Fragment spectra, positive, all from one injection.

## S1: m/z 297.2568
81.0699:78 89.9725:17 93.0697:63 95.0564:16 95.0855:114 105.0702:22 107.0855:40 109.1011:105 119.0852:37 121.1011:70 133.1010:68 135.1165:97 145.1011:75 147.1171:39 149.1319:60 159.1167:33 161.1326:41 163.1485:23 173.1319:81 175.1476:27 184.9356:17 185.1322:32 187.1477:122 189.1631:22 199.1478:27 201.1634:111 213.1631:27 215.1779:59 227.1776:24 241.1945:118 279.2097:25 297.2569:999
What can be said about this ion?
Ion formula C22H33+; adduct and structure open. Confidence 0.94. RT 5.1 min.
Fragment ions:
- 297.2569 C22H33+ (precursor)
- 241.1945 C18H25+ (C4H8 lost)
- 213.1631 C16H21+ (C6H12 lost)
- 201.1634 C15H21+ (C7H12 lost)
- 199.1478 C15H19+ (C7H14 lost)
- 189.1631 C14H21+
- 187.1477 C14H19+
- 185.1322 C14H17+
- 175.1476 C13H19+
- 173.1319 C13H17+
- 163.1485 C12H19+
- 161.1326 C12H17+
- 159.1167 C12H15+
- 149.1319 C11H17+
- 147.1171 C11H15+
- 145.1011 C11H13+
- 135.1165 C10H15+
- 133.1010 C10H13+
- 121.1011 C9H13+
- 119.0852 C9H11+
- 109.1011 C8H13+
- 107.0855 C8H11+
- 105.0702 C8H9+
- 95.0855 C7H11+
- 93.0697 C7H9+
- 81.0699 C6H9+

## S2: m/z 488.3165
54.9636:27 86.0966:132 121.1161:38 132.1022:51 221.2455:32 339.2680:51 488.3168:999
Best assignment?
Ion formula C27H47NNaO3S+; adduct and structure open. Class: Steroids and steroid derivatives. This ion alone may not settle the call. Confidence 0.95. RT 5.3 min.
Fragment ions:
- 488.3168 C27H47NNaO3S+ (precursor)
- 132.1022 C6H14NO2+
- 86.0966 C5H12N+

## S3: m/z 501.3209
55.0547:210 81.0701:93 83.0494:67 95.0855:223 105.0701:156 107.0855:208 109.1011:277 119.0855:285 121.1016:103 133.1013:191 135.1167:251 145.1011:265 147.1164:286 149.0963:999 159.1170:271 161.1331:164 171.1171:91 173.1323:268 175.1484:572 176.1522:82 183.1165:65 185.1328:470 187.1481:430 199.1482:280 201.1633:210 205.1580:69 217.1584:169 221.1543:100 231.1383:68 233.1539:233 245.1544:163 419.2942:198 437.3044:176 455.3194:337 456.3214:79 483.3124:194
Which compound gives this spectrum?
Ion C30H45O6+, likely [M+H]+ of C30H44O6; structure open. Class: Prenol lipids. Confidence 0.96. RT 5.3 min.
Chance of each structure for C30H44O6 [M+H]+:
- Diospyric acid a, C=C1CCC2(C(=O)O)CCC3(C)C(=CCC4C5(C)CCC(O)C(C)(C(=O)O)C5CCC43C)C2C1(C)O 0.08
- CC1=C(C)C2C3=CCC4C5(C)CC(O)C(O)C(C)(C(=O)O)C5CCC4(C)C3(C)CCC2C(C(=O)O)C1 0.04
- CC1CC(=O)C2(C)CCC3(C)C(=C(O)C(=O)C4C5(C)CCC(O)C(C)(C(=O)O)C5CCC43C)C2C1C 0.04
- CC1(C)C=C2C3=CCC4C5(C)CC(O)C(O)C(C)(C(=O)O)C5CCC4(C)C3(C)CCC2(C(=O)O)CC1 0.03
- something else 0.81
Fragment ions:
- 483.3124 C30H43O5+ (H2O lost)
- 437.3044 C29H41O3+ (CH2O2 + H2O lost)
- 419.2942 C29H39O2+ (CH6O4 lost)
- 245.1544 C16H21O2+
- 233.1539 C15H21O2+
- 231.1383 C15H19O2+
- 221.1543 C14H21O2+
- 217.1584 C15H21O+
- 205.1580 C14H21O+
- 201.1633 C15H21+
- 199.1482 C15H19+
- 187.1481 C14H19+
- 185.1328 C14H17+
- 183.1165 C14H15+
- 175.1484 C13H19+
- 173.1323 C13H17+
- 171.1171 C13H15+
- 161.1331 C12H17+
- 159.1170 C12H15+
- 149.0963 C10H13O+
- 147.1164 C11H15+
- 145.1011 C11H13+
- 135.1167 C10H15+
- 133.1013 C10H13+
- 121.1016 C9H13+
- 119.0855 C9H11+
- 109.1011 C8H13+
- 107.0855 C8H11+
- 105.0701 C8H9+
- 95.0855 C7H11+
- 83.0494 C5H7O+
- 81.0701 C6H9+
- 55.0547 C4H7+

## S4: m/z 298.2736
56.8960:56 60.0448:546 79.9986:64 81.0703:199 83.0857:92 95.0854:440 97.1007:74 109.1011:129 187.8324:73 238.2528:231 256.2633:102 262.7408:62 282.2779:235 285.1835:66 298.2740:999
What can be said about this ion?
Ion formula C18H36NO2+; adduct and structure open. Confidence 1.00. RT 6.3 min.
Fragment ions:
- 298.2740 C18H36NO2+ (precursor)
- 256.2633 C16H34NO+ (C2H2O lost)
- 238.2528 C16H32N+ (C2H4O2 lost)
- 109.1011 C8H13+
- 97.1007 C7H13+
- 95.0854 C7H11+
- 83.0857 C6H11+
- 81.0703 C6H9+
- 60.0448 C2H6NO+

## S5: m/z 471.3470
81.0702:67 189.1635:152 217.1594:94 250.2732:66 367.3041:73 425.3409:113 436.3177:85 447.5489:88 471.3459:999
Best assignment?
Ion formula C30H47O4+; adduct and structure open. Confidence 0.99. RT 6.5 min.
Fragment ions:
- 471.3459 C30H47O4+ (precursor)
- 425.3409 C29H45O2+ (CH2O2 lost)
- 217.1594 C15H21O+
- 189.1635 C14H21+
- 81.0702 C6H9+

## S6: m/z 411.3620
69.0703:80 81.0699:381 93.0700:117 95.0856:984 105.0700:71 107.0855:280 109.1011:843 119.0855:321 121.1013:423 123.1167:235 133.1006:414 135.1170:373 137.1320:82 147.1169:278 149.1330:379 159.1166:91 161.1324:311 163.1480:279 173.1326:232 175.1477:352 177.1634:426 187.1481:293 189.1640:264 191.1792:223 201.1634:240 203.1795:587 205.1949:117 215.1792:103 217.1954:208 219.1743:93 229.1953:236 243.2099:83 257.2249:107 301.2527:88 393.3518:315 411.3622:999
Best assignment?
Level 3: related to the [M+H]+ ion of Soyaspongenol C, CC1(C)C=CC2(C)CCC3(C)C(=CCC4C5(C)CCC(O)C(C)(CO)C5CCC43C)C2C1, with -CH2O (-30.0106 Da). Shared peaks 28, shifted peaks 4. Likely C29H46O, observed as [M+H]+. The formula is firmer than the structure. RT 7.9 min.
Fragment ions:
- 411.3622 C29H47O+ (precursor)
- 393.3518 C29H45+ (H2O lost)
- 229.1953 C17H25+
- 219.1743 C15H23O+
- 217.1954 C16H25+
- 215.1792 C16H23+
- 203.1795 C15H23+
- 201.1634 C15H21+
- 191.1792 C14H23+
- 189.1640 C14H21+
- 187.1481 C14H19+
- 177.1634 C13H21+
- 175.1477 C13H19+
- 173.1326 C13H17+
- 163.1480 C12H19+
- 161.1324 C12H17+
- 159.1166 C12H15+
- 149.1330 C11H17+
- 147.1169 C11H15+
- 137.1320 C10H17+
- 135.1170 C10H15+
- 133.1006 C10H13+
- 123.1167 C9H15+
- 121.1013 C9H13+
- 119.0855 C9H11+
- 109.1011 C8H13+
- 107.0855 C8H11+
- 105.0700 C8H9+
- 95.0856 C7H11+
- 93.0700 C7H9+
- 81.0699 C6H9+

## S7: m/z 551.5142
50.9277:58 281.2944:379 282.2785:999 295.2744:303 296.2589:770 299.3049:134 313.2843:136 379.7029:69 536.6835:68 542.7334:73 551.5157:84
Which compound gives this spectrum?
Ion formula probably C34H67N2O3+. Confidence 0.84. RT 9.3 min.
Fragment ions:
- 551.5157 C34H67N2O3+ (precursor)
- 313.2843 C18H37N2O2+
- 299.3049 C18H39N2O+
- 296.2589 C18H34NO2+
- 295.2744 C18H35N2O+
- 282.2785 C18H36NO+
- 281.2944 C18H37N2+

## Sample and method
Organism: Rattus norvegicus
Acquired on: Q Exactive
Preparation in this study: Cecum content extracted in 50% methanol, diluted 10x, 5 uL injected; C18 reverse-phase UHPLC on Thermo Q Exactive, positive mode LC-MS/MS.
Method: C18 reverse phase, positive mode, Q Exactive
Extract: 50% MeOH
Setting: site MI
Material: cecum
Dataset: CMI - SEED - Cecum Metabolomics
